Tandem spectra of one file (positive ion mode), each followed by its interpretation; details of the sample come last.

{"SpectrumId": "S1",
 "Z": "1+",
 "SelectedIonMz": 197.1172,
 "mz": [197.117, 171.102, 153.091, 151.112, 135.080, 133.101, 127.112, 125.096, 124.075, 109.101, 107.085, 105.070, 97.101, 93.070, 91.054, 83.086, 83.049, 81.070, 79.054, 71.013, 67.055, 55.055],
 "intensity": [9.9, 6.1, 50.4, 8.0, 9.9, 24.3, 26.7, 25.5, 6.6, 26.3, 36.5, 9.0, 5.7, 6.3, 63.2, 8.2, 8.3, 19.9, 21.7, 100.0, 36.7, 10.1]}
The ion is C11H17O3+. Observed at 3.1 min.
Fragment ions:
- 55.055 = C4H7+ (C7H10O3 lost)
- 67.055 = C5H7+ (C6H10O3 lost)
- 71.013 = C3H3O2+ (C8H14O lost)
- 79.054 = C6H7+ (C5H10O3 lost)
- 81.070 = C6H9+ (C5H8O3 lost)
- 83.049 = C5H7O+ (C6H10O2 lost)
- 83.086 = C6H11+ (C5H6O3 lost)
- 91.054 = C7H7+ (C4H10O3 lost)
- 93.070 = C7H9+ (C4H8O3 lost)
- 97.101 = C7H13+ (C4H4O3 lost)
- 105.070 = C8H9+ (C3H8O3 lost)
- 107.085 = C8H11+ (C3H6O3 lost)
- 109.101 = C8H13+ (C3H4O3 lost)
- 125.096 = C8H13O+ (C3H4O2 lost)
- 127.112 = C8H15O+ (C3H2O2 lost)
- 133.101 = C10H13+ (CH2O2 + H2O lost)
- 135.080 = C9H11O+ (C2H6O2 lost)
- 151.112 = C10H15O+ (CH2O2 lost)
- 153.091 = C9H13O2+ (C2H4O lost)
- 171.102 = C9H15O3+ (C2H2 lost)
- 197.117 = C11H17O3+ (precursor)

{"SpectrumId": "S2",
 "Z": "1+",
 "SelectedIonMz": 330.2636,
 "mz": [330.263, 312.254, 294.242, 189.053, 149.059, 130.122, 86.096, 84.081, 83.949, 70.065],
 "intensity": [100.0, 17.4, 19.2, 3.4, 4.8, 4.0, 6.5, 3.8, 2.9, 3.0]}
Likely formula C18H35NO4 ([M+H]+, ion C18H36NO4+). Observed at 3.1 min.
Possible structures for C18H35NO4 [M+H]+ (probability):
- CC1NC(CCCCCCCCCC(O)CC(=O)O)CCC1O 0.06
- CC(O)C1CCC(CCCCCCCCCC(O)CC(=O)O)N1 0.04
- none of these 0.90
Fragment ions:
- 70.065 = C4H8N+
- 84.081 = C5H10N+
- 86.096 = C5H12N+
- 130.122 = C7H16NO+
- 149.059 = C9H9O2+ (C9H27NO2 lost)
- 294.242 = C18H32NO2+ (2 H2O lost)
- 312.254 = C18H34NO3+ (H2O lost)
- 330.263 = C18H36NO4+ (precursor)

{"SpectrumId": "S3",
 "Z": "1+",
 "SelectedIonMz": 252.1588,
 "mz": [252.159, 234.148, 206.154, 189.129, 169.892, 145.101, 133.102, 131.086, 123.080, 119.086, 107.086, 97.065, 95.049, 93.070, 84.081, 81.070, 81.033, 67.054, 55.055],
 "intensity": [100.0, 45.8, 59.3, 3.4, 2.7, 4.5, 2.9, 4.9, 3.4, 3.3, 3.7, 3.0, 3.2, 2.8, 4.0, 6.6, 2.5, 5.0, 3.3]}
The ion is C14H22NO3+. Observed at 3.1 min.
Fragment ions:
- 55.055 = C4H7+ (C10H15NO3 lost)
- 67.054 = C5H7+ (C9H15NO3 lost)
- 81.033 = C5H5O+ (C9H17NO2 lost)
- 81.070 = C6H9+ (C8H13NO3 lost)
- 84.081 = C5H10N+ (C9H12O3 lost)
- 93.070 = C7H9+ (C7H13NO3 lost)
- 95.049 = C6H7O+ (C8H15NO2 lost)
- 97.065 = C6H9O+ (C8H13NO2 lost)
- 107.086 = C8H11+ (C6H11NO3 lost)
- 119.086 = C9H11+ (C5H11NO3 lost)
- 123.080 = C8H11O+ (C6H11NO2 lost)
- 131.086 = C10H11+ (C4H11NO3 lost)
- 133.102 = C10H13+ (C4H9NO3 lost)
- 145.101 = C11H13+ (C3H9NO3 lost)
- 206.154 = C13H20NO+ (CH2O2 lost)
- 234.148 = C14H20NO2+ (H2O lost)
- 252.159 = C14H22NO3+ (precursor)

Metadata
Organism: Mus musculus
MS platform: Q Exactive
Preparation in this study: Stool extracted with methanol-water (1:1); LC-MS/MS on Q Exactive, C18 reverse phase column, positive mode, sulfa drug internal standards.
Material: stool
Method: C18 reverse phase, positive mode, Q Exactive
Treatment: MV
Latitude and longitude as deposited: 42.06 N, 87.67 W
Sleep: ad libitum
Extract: methanol-water (1:1)
Time: post stress
Strain: C57BL/6N
Project: ONR Primary - Stool
Repository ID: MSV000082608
